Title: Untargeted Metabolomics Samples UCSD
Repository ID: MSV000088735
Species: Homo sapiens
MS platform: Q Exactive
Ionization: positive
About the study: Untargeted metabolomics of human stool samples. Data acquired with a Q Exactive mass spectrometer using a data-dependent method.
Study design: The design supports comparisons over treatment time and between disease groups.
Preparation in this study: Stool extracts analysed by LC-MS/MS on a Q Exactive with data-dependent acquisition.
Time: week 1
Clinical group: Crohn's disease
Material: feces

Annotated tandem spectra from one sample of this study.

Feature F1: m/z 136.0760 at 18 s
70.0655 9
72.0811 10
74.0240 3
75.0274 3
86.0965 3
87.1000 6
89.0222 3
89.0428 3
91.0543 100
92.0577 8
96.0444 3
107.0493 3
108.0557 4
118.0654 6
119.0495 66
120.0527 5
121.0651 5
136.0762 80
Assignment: Composition C8H10NO+; not identified further. Possibly formed in the source. Estimated probability 1.00.

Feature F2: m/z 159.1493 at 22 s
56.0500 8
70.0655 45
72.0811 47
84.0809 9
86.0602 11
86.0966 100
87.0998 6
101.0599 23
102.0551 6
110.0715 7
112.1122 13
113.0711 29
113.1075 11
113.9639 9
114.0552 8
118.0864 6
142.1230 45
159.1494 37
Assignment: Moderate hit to C3:0 Cadaverine, CCC(=O)NCCCCCN; C8H18N2O as [M+H]+. The formula is firmer than the structure.

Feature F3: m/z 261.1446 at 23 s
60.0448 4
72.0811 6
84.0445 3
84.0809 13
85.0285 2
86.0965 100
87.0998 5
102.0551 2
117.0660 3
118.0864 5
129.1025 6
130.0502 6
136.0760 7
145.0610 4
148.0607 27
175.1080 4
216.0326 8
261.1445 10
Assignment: Marker ions: 86.0965 leucine/isoleucine immonium. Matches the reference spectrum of Leu-Glu. Formula C11H20N2O5, ion [M+H]+, structure CC(C)CC(N)C(=O)NC(CCC(=O)O)C(=O)O. Isomers are not excluded.

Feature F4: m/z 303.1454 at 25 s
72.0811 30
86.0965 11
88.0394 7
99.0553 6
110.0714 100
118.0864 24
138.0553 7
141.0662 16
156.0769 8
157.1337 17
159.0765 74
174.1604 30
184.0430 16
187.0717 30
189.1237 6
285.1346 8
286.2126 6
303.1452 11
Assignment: Fragments: 159.0765 C6H11N2O3+, 141.0662 C6H9N2O2+, 118.0864 C5H12NO2+, 110.0714 C5H8N3+, 86.0965 C5H12N+, 72.0811 C4H10N+. C15H19N4O3+; most likely C15H18N4O3 as [M+H]+. No structure assigned. Estimated probability 0.97.
Chance of each structure for C15H18N4O3 [M+H]+: 0.23 Histidinyl-Phenylalanine, NC(Cc1cnc[nH]1)C(=O)NC(Cc1ccccc1)C(=O)O | 0.77 not listed

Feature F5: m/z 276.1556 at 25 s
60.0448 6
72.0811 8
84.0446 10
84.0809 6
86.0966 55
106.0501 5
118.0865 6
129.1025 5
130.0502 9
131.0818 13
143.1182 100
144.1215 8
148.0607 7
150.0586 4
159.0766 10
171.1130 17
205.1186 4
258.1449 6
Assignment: C11H22N3O5+; most likely C11H21N3O5 as [M+H]+. No structure assigned. Estimated probability 0.97.
Chance of each structure for C11H21N3O5 [M+H]+: 0.15 Gly-Leu-Ser, CC(C)CC(NC(=O)CN)C(=O)NC(CO)C(=O)O | 0.85 not listed

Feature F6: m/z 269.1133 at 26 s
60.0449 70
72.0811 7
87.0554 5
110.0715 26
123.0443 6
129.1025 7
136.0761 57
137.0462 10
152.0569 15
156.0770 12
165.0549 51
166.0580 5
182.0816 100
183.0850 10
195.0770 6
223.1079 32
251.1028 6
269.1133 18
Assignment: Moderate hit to Ser-Tyr, NC(CO)C(=O)NC(Cc1ccc(O)cc1)C(=O)O; C12H16N2O5 as [M+H]+. The formula is firmer than the structure.

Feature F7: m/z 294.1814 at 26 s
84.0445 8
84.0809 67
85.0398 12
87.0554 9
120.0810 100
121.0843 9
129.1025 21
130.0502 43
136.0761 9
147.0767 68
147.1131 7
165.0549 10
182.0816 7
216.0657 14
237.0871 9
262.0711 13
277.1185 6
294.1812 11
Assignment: Fragments: 147.0767 C5H11N2O3+, 130.0502 C5H8NO3+, 129.1025 C6H13N2O+, 120.0810 C8H10N+, 85.0398 C3H5N2O+, 84.0809 C5H10N+. Composition C15H24N3O3+; not identified further. Class: Carboxylic acids and derivatives. Estimated probability 1.00.

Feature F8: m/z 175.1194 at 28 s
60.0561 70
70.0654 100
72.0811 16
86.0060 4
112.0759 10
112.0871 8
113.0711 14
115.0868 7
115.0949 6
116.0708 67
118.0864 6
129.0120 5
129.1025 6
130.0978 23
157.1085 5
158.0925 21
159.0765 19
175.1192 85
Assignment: Assigned ions: 158.0925 C6H12N3O2+, 130.0978 C5H12N3O+, 116.0708 C5H10NO2+, 70.0654 C4H8N+. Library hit: Arginine; C6H14N4O2; [M+H]+; N=C(N)NCCCC(N)C(=O)O. (Organic acids and derivatives / Carboxylic acids and derivatives)

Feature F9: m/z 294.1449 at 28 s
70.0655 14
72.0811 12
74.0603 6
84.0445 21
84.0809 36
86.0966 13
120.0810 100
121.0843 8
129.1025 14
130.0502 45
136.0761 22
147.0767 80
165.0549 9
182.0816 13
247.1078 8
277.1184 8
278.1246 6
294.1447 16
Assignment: Tentative: Phe-Gln (C14H19N3O4, [M+H]+), NC(=O)CCC(NC(=O)C(N)Cc1ccccc1)C(=O)O, or a close isomer.

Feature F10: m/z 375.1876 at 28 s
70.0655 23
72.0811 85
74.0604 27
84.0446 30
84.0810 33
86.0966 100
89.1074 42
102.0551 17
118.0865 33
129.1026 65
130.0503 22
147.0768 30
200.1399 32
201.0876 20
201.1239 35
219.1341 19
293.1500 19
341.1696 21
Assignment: Fragment formulas: 129.1026 C6H13N2O+, 86.0966 C5H12N+, 72.0811 C4H10N+. C15H27N4O7+; most likely C15H26N4O7 as [M+H]+. No structure assigned. Estimated probability 0.80.

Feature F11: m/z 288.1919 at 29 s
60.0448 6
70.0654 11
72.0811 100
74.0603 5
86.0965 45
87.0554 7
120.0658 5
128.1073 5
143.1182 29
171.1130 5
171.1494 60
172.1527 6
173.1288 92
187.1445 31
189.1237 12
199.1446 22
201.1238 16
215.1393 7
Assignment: C13H26N3O4+; most likely C13H25N3O4 as [M+H]+. No structure assigned. Estimated probability 0.97.

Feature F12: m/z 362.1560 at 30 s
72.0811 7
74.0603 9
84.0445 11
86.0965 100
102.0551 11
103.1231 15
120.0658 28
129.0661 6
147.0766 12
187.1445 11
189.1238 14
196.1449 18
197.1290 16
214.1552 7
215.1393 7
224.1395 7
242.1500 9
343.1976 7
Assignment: Main product ions: 197.1290 C10H17N2O2+, 196.1449 C10H18N3O+, 120.0658 C4H10NO3+, 86.0965 C5H12N+. C14H24N3O8+; most likely C14H23N3O8 as [M+H]+. No structure assigned. Estimated probability 0.95.

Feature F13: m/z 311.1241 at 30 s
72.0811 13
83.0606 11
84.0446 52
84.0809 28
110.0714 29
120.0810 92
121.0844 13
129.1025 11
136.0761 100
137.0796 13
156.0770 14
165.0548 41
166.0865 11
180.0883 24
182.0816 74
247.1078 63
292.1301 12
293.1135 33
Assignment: [M+H]+ of C14H18N2O6. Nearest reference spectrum alpha-Glutamyl-Tyrosine, NC(CCC(=O)O)C(=O)NC(Cc1ccc(O)cc1)C(=O)O; the fit is partial, so an isomer is as likely.

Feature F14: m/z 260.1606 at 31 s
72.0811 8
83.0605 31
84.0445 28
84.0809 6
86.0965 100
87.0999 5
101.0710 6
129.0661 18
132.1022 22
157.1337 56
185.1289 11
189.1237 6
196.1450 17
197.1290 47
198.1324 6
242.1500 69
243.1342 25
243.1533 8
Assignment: Main product ions: 242.1500 C11H20N3O3+, 197.1290 C10H17N2O2+, 157.1337 C8H17N2O+, 86.0965 C5H12N+. C11H22N3O4+; most likely C11H21N3O4 as [M+H]+. No structure assigned. Class: Carboxylic acids and derivatives. Estimated probability 0.98.
Chance of each structure for C11H21N3O4 [M+H]+: 0.10 Gln-Ile, CCC(C)C(NC(=O)C(N)CCC(N)=O)C(=O)O | 0.06 Gln-Leu, CC(C)CC(NC(=O)C(N)CCC(N)=O)C(=O)O | 0.84 not listed

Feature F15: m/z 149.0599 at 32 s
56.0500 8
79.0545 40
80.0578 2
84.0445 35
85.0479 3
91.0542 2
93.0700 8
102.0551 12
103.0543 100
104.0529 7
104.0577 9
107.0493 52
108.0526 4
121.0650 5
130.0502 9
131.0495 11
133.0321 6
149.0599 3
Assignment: Fragments: 131.0495 C9H7O+, 107.0493 C7H7O+, 103.0543 C8H7+, 79.0545 C6H7+. Composition C9H9O2+; not identified further. Possibly formed in the source. Estimated probability 1.00.

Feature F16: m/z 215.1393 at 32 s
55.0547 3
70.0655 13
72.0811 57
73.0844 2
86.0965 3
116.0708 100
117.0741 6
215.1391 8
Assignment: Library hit: Valylproline; C10H18N2O3; [M+H]+; CC(C)C(N)C(=O)N1CCCC1C(=O)O.

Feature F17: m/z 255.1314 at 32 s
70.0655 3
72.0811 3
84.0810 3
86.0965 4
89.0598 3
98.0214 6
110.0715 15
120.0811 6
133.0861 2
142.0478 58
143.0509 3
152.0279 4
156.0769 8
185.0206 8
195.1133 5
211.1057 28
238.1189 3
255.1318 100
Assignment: C10H20N2NaO4+; most likely C10H20N2O4 as [M+Na]+. No structure assigned. Class: Carboxylic acids and derivatives. Estimated probability 0.94.
Chance of each structure for C10H20N2O4 [M+Na]+: 0.19 Thr-Ile, CCC(C)C(NC(=O)C(N)C(C)O)C(=O)O | 0.10 Threonylleucine, CC(C)CC(NC(=O)C(N)C(C)O)C(=O)O | 0.04 Ile-Thr, CCC(C)C(N)C(=O)NC(C(=O)O)C(C)O | 0.67 not listed

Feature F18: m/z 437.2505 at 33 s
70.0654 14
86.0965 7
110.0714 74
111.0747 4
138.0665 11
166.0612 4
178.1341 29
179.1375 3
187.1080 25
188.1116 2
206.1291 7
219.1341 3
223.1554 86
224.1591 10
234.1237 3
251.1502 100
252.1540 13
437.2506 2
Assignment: C20H33N6O5+; most likely C20H32N6O5 as [M+H]+. No structure assigned. Class: Polypeptides. Estimated probability 0.98.
Chance of each structure for C20H32N6O5 [M+H]+: 0.09 CCC(C)C(NC(=O)C(N)Cc1cnc[nH]1)C(=O)N1CCCC1C(=O)NC(C)C(=O)O (in silico) | 0.04 CC(C)CC(NC(=O)C(N)Cc1cnc[nH]1)C(=O)N1CCCC1C(=O)NC(C)C(=O)O (in silico) | 0.87 not listed

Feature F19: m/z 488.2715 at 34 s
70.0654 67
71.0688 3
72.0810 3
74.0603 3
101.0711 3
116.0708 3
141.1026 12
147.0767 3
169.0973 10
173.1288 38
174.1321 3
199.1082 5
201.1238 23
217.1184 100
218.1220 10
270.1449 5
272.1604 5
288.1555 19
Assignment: Peaks explained: 217.1184 C9H17N2O4+, 201.1238 C9H17N2O3+, 173.1288 C8H17N2O2+, 70.0654 C4H8N+. C21H38N5O8+; most likely C21H37N5O8 as [M+H]+. No structure assigned. Class: Polypeptides. Estimated probability 0.99.

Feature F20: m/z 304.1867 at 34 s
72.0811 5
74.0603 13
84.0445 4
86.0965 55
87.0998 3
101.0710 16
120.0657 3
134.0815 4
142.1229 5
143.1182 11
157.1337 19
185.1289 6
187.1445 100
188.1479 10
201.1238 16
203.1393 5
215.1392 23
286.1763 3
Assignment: Fragments: 215.1392 C10H19N2O3+, 201.1238 C9H17N2O3+, 187.1445 C9H19N2O2+, 157.1337 C8H17N2O+, 101.0710 C4H9N2O+, 86.0965 C5H12N+. C13H26N3O5+; most likely C13H25N3O5 as [M+H]+. No structure assigned. Class: Polypeptides. Estimated probability 0.96.
Chance of each structure for C13H25N3O5 [M+H]+: 0.11 Leu-Ala-Thr, CC(C)CC(N)C(=O)NC(C)C(=O)NC(C(=O)O)C(C)O | 0.89 not listed

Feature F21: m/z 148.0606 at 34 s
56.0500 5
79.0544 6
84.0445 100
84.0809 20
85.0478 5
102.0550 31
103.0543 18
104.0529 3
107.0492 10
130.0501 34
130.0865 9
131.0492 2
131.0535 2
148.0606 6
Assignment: [M+H]+ of C5H9NO4: glutamic acid, NC(CCC(=O)O)C(=O)O. Class: Carboxylic acids and derivatives. Estimated probability 0.98.
Chance of each structure for C5H9NO4 [M+H]+: 0.98 glutamic acid, NC(CCC(=O)O)C(=O)O | 0.02 not listed

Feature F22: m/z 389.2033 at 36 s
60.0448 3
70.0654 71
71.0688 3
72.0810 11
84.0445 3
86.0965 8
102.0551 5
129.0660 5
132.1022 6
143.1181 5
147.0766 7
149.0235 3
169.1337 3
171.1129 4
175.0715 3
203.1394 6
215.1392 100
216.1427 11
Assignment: C16H29N4O7+; most likely C16H28N4O7 as [M+H]+. No structure assigned. Estimated probability 0.86.
Chance of each structure for C16H28N4O7 [M+H]+: 0.17 CC(C)C(NC(=O)C1CCCN1C(=O)C(CO)NC(=O)C(N)CO)C(=O)O (in silico) | 0.03 CC(C)C(NC(=O)C1CCCN1)C(=O)NC(CO)C(=O)NC(CO)C(=O)O (in silico) | 0.80 not listed

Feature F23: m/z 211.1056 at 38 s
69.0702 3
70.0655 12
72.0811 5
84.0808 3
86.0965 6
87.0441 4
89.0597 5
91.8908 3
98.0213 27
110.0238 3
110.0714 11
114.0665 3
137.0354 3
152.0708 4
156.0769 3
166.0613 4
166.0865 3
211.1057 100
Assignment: C8H16N2NaO3+; most likely C8H16N2O3 as [M+Na]+. No structure assigned. Estimated probability 0.91.

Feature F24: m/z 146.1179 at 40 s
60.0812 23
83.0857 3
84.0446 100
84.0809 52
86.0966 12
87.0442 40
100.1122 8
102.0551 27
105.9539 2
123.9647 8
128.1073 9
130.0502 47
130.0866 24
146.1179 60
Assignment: Composition C7H16NO2+; not identified further. Estimated probability 1.00.

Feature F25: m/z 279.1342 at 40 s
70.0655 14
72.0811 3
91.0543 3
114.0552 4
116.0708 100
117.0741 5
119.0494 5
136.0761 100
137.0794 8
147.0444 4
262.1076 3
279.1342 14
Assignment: [M+H]+ of tyrosyl-proline (C14H18N2O4); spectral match. NC(Cc1ccc(O)cc1)C(=O)N1CCCC1C(=O)O

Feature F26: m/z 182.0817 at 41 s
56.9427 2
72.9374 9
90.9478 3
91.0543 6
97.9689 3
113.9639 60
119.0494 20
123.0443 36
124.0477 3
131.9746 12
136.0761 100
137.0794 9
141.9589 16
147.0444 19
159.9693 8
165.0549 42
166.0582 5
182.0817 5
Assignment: [M+H]+ of C9H11NO3: Tyrosine, NC(Cc1ccc(O)cc1)C(=O)O. Class: Carboxylic acids and derivatives. Estimated probability 0.95.
Chance of each structure for C9H11NO3 [M+H]+: 0.95 Tyrosine, NC(Cc1ccc(O)cc1)C(=O)O | 0.05 not listed

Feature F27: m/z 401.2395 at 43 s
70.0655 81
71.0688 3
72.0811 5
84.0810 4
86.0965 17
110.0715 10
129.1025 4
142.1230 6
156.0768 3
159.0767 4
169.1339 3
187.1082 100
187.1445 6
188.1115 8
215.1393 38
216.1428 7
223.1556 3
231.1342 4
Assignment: C18H33N4O6+; most likely C18H32N4O6 as [M+H]+. No structure assigned. Class: Polypeptides. Estimated probability 0.97.
Chance of each structure for C18H32N4O6 [M+H]+: 0.07 CC(C)CC(N)C(=O)NC(C(=O)N1CCCC1C(=O)NC(C)C(=O)O)C(C)O (in silico) | 0.03 CCC(C)C(N)C(=O)NC(C(=O)N1CCCC1C(=O)NC(C)C(=O)O)C(C)O (in silico) | 0.90 not listed

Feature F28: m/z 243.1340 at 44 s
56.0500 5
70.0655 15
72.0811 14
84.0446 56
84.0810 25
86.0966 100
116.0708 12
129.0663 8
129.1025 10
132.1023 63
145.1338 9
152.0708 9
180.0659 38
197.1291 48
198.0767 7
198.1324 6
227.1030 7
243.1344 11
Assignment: Composition C11H19N2O4+; not identified further. Class: Carboxylic acids and derivatives. Estimated probability 1.00.

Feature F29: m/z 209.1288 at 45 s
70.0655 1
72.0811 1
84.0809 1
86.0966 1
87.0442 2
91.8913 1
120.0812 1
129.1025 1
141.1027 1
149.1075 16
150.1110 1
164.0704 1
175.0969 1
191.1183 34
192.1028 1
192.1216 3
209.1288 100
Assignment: Fragments: 191.1183 C11H15N2O+, 149.1075 C9H13N2+, 87.0442 C4H7O2+. Composition C11H17N2O2+; not identified further. Estimated probability 0.99.
